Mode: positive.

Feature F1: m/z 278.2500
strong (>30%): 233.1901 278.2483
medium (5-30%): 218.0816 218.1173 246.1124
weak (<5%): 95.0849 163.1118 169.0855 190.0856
Unknown. RT = 505 s

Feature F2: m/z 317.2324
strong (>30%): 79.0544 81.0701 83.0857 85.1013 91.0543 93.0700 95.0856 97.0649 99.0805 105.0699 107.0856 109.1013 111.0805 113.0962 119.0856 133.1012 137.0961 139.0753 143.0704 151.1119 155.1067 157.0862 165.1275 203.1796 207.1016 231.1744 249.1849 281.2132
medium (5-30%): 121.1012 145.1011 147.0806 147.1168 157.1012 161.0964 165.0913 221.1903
Ion C17H33O5+, likely [M+H]+ of C17H32O5; structure open. Estimated probability 0.95. RT = 507 s

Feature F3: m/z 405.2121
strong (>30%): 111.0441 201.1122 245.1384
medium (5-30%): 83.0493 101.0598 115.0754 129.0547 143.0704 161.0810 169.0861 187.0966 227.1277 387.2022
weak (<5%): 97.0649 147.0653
Ion C19H33O9+, likely [M+H]+ of C19H32O9; structure open. Estimated probability 0.98. RT = 492 s

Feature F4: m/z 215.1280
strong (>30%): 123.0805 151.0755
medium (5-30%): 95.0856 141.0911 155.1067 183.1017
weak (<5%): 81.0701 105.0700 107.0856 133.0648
Ion C11H19O4+, likely [M+H]+ of C11H18O4; structure open. Estimated probability 0.94. RT = 502 s.
Possible structures for C11H18O4 [M+H]+ (probability): COC(=O)CCC=CCCCC(=O)OC (in silico) 11%; dimethyl 2-(4-methylpent-4-enyl)propanedioate, C=C(C)CCCC(C(=O)OC)C(=O)OC 9%; dimethyl (Z)-3-methyloct-2-enedioate, COC(=O)C=C(C)CCCCC(=O)OC 4%; other 76%

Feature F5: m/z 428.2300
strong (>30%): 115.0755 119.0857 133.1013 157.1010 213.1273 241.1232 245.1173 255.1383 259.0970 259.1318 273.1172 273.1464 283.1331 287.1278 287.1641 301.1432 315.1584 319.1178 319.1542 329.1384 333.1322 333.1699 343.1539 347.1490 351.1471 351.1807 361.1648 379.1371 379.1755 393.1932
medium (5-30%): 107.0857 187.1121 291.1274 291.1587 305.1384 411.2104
Ion C21H34NO8+, likely [M+NH4]+ of C21H30O8; structure open. Estimated probability 0.96. RT = 496 s

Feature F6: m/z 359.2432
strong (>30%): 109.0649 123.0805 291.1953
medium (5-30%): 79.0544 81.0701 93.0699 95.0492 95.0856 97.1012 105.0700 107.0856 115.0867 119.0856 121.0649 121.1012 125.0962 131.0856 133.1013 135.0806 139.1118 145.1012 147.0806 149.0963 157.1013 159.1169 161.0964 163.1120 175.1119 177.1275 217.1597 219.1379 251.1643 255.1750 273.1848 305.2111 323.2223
Ion C19H35O6+, likely [M+H]+ of C19H34O6; structure open. Likely class: Fatty Acyls. Estimated probability 0.95. RT = 488 s

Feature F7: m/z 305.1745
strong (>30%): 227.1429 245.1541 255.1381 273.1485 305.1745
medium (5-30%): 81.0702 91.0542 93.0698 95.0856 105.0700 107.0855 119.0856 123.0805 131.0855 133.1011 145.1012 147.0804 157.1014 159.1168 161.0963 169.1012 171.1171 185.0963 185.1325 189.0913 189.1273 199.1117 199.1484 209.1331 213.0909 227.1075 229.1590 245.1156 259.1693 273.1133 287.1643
Composition C18H25O4+; not identified further. Estimated probability 1.00. RT = 496 s

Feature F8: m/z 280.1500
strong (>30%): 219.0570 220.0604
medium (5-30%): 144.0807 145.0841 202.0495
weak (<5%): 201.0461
Unknown. RT = 501 s

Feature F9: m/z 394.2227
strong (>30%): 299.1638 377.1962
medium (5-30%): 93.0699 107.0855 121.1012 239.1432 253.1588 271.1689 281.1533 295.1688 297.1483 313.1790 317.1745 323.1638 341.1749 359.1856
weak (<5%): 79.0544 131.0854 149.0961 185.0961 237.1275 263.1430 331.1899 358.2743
Ion C21H32NO6+, likely [M+NH4]+ of C21H28O6; structure open. Estimated probability 1.00. RT = 490 s

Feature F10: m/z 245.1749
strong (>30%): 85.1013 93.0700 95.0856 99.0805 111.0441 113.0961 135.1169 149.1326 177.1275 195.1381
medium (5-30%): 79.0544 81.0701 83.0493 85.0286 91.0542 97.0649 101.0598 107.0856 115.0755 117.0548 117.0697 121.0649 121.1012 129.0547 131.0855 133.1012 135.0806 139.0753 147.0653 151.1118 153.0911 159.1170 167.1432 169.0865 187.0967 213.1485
Ion C13H25O4+, likely [M+H]+ of C13H24O4; structure open. Estimated probability 0.97. RT = 489 s

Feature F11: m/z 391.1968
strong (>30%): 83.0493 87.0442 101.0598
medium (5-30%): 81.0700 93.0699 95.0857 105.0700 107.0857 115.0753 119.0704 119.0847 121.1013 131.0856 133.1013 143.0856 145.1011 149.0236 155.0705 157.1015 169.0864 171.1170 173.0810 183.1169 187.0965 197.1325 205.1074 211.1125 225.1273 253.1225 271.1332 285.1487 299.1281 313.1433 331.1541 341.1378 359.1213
Ion C18H31O9+, likely [M+H]+ of C18H30O9; structure open. Estimated probability 0.97. RT = 495 s

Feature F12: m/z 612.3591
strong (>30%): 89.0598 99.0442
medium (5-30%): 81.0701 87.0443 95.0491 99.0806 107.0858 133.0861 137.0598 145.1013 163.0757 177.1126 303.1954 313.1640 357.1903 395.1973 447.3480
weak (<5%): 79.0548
Ion C28H54NO13+, likely [M+NH4]+ of C28H50O13; structure open. Estimated probability 0.94. RT = 505 s

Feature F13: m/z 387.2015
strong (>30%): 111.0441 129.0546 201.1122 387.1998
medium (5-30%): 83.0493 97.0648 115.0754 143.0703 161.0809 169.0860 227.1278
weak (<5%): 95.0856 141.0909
Best ion formula, uncertain: C19H31O8+. Estimated probability 0.85. RT = 491 s

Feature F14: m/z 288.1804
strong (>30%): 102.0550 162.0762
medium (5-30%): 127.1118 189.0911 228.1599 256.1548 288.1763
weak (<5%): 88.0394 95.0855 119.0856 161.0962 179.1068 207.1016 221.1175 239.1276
Ion C14H26NO5+, likely [M+H]+ of C14H25NO5; structure open. Likely class: Carboxylic acids and derivatives. Estimated probability 0.97. RT = 506 s

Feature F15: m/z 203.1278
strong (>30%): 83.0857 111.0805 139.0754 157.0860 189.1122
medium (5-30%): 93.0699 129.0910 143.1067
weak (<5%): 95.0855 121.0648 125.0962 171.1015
Ion C10H19O4+, likely [M+H]+ of C10H18O4; structure open. Estimated probability 0.99. RT = 491 s.
Possible structures for C10H18O4 [M+H]+ (probability): 8-ethoxy-8-oxooctanoic acid, CCOC(=O)CCCCCCC(=O)O 18%; Dimethyl suberate, COC(=O)CCCCCCC(=O)OC 13%; Sebacic acid, O=C(O)CCCCCCCCC(=O)O 9%; COC(=O)CCCCCCCC(=O)O 8%; other 52%

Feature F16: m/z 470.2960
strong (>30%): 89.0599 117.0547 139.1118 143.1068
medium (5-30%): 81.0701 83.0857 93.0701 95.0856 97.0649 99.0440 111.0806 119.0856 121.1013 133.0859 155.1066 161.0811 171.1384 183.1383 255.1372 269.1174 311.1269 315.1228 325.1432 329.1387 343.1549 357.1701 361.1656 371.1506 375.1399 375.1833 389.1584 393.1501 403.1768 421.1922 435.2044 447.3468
Ion C21H44NO10+, likely [M+NH4]+ of C21H40O10; structure open. Estimated probability 0.96. RT = 497 s

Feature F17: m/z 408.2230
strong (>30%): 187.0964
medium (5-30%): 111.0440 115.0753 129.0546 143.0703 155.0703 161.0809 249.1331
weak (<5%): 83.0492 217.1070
Ion C18H34NO9+, likely [M+NH4]+ of C18H30O9; structure open. Estimated probability 0.99. RT = 508 s.
Possible structures for C18H30O9 [M+NH4]+ (probability): COC(=O)CCCCC(=O)OCCOCCOC(=O)CCCCC(=O)OC (in silico) 16%; CCCC(C(=O)OC)C(=O)OCCOCCOC(=O)C(CCC)C(=O)OC 5%; COC(=O)C(C(=O)OCCOCCOC(=O)C(C(=O)OC)C(C)C)C(C)C 5%; other 74%

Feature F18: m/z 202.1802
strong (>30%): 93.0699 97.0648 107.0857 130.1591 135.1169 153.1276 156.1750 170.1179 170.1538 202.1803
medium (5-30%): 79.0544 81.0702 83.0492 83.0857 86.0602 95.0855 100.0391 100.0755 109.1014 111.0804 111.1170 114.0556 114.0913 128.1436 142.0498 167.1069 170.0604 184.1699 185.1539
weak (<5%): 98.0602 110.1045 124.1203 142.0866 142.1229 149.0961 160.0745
Ion C11H24NO2+, likely [M+H]+ of C11H23NO2; structure open. Estimated probability 0.71. RT = 498 s

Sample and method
Source given for the study: environmental samples
Acquired on: Q Exactive
Setting: coral reef, Moorea
Material: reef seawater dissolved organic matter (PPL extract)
Extract: solid-phase extraction (PPL)
Project: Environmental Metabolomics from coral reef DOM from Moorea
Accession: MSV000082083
